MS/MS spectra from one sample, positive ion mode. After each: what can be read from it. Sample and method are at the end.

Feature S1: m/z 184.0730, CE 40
strong (>30%): 184.0731 [C5H15NO4P+ precursor] 124.9997 [C2H6O4P+ (C3H9N lost)] 86.0963 [C5H12N+ (H3PO4 lost)]
medium (5-30%): 98.9840 [H4O4P+ (C5H11N lost)] 60.0810 [C3H10N+]
weak (<5%): 166.0627 71.0729
Identity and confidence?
Composition C5H15NO4P+; not identified further. Confidence 1.00. tR 17.3 min.

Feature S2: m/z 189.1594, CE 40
strong (>30%): 130.0861 [C6H12NO2+ (C3H9N lost)] 84.0807 [C5H10N+]
medium (5-30%): 189.1594 [C9H21N2O2+ precursor] 60.0810 [C3H10N+]
weak (<5%): 144.1380
What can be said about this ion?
Composition C9H21N2O2+; not identified further. Confidence 1.00. tR 17.4 min.

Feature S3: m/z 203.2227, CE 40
strong (>30%): 129.1384 [C7H17N2+ from *CCCCNCCCN] 112.1119
medium (5-30%): 84.0807 [C5H10N+] 72.0807 [C4H10N+] 58.0653 [C3H8N+]
Which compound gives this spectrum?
C10H26N4, seen as [M+H]+. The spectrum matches Spermine, NCCCNCCCCNCCCN (MSI level 2). tR 17.8 min.

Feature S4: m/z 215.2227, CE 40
strong (>30%): 84.0807 [C5H10N+]
medium (5-30%): 170.1459 129.1384 [C7H17N2+ (C4H10N2 lost)] 127.1228 [C7H15N2+ (C4H12N2 lost)] 112.1119 [C7H14N+] 98.0963 [C6H12N+]
weak (<5%): 198.1414 141.1384 [C8H17N2+ (C3H10N2 lost)] 110.0962 72.0807 [C4H10N+] 58.0653
What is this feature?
Likely formula C11H26N4 ([M+H]+, ion C11H27N4+). Confidence 0.98. tR 18.7 min.
Possible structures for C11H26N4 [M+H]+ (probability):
  C=NCCCNCCCCNCCCN, p=23%
  1,4,8,12-tetrazacyclopentadecane, C1CNCCCNCCNCCCNC1, p=6%
  1,4,7,11-tetrazacyclopentadecane, C1CCNCCNCCNCCCNC1, p=4%
  something else, p=67%

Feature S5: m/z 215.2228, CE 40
strong (>30%): 84.0807 [C5H10N+]
medium (5-30%): 170.1463 129.1385 [C7H17N2+ (C4H10N2 lost)] 127.1228 [C7H15N2+ (C4H12N2 lost)] 112.1120 [C7H14N+] 98.0963 [C6H12N+]
weak (<5%): 141.1385 [C8H17N2+ (C3H10N2 lost)] 110.0965 72.0807 58.0654
Which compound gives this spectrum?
Likely formula C11H26N4 ([M+H]+, ion C11H27N4+). Confidence 0.98. tR 19.7 min.
Possible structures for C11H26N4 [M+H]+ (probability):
  C=NCCCNCCCCNCCCN, p=23%
  1,4,8,12-tetrazacyclopentadecane, C1CNCCCNCCNCCCNC1, p=6%
  1,4,7,11-tetrazacyclopentadecane, C1CCNCCNCCNCCCNC1, p=4%
  something else, p=67%

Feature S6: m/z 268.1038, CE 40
strong (>30%): 136.0617 [C5H6N5+]
medium (5-30%): 223.1905
weak (<5%): 247.1145 148.0950 125.0900 123.0788 111.9986 86.0595 [C4H8NO+] 71.0046 69.9696
What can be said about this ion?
Composition C10H14N5O4+; not identified further. Confidence 0.98. tR 20.5 min.
Possible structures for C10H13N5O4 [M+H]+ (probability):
  Adenosine, Nc1ncnc2c1ncn2C1OC(CO)C(O)C1O, p=30%
  2-(hydroxymethyl)-5-(2-imino-1H-purin-9-yl)oxolane-3,4-diol, N=c1nc2c(c[nH]1)ncn2C1OC(CO)C(O)C1O, p=6%
  2-(6-aminopurin-9-yl)oxane-3,4,5-triol, Nc1ncnc2c1ncn2C1OCC(O)C(O)C1O, p=3%
  something else, p=61%

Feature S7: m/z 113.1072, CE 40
strong (>30%): 113.1072 [C6H13N2+ precursor]
weak (<5%): 95.0601 85.0661 72.0808 [C4H10N+ (C2H3N lost)] 70.0650 [C4H8N+ (C2H5N lost)]
Best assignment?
Composition C6H13N2+; not identified further. Confidence 0.99. tR 21.0 min.

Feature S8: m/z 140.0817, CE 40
strong (>30%): 140.0815 [C6H10N3O+ precursor] 122.0711 [C6H8N3+ (H2O lost)] 81.0446 [C4H5N2+ (C2H5NO lost)]
Best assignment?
Likely formula C6H9N3O ([M+H]+, ion C6H10N3O+). Confidence 0.72. tR 21.0 min.
Possible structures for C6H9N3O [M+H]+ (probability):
  2-amino-1-(1H-imidazol-5-yl)propan-1-one, CC(N)C(=O)c1cnc[nH]1, p=11%
  4-Amino-5-hydroxymethyl-2-methylpyrimidine, Cc1ncc(CO)c(=N)[nH]1, p=5%
  something else, p=84%

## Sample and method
Sample origin: Mus musculus
Acquired on: Thermo Q Exactive Orbitrap
Study design: Mouse embryonic stem cell derived eye organoids were analysed by LC-MS/MS without isotopic labeling to document the natural abundance of isotopic carbons in metabolites. Three biologically independent samples were collected with no treatment.
This injection: strain: Rx-GFP knock-in EB5 embryonic stem cell line; treatment: none (no isotopic labeling); genotype: wild type; extract: 80% methanol; material: embryonic stem cell derived eye organoids
Dataset: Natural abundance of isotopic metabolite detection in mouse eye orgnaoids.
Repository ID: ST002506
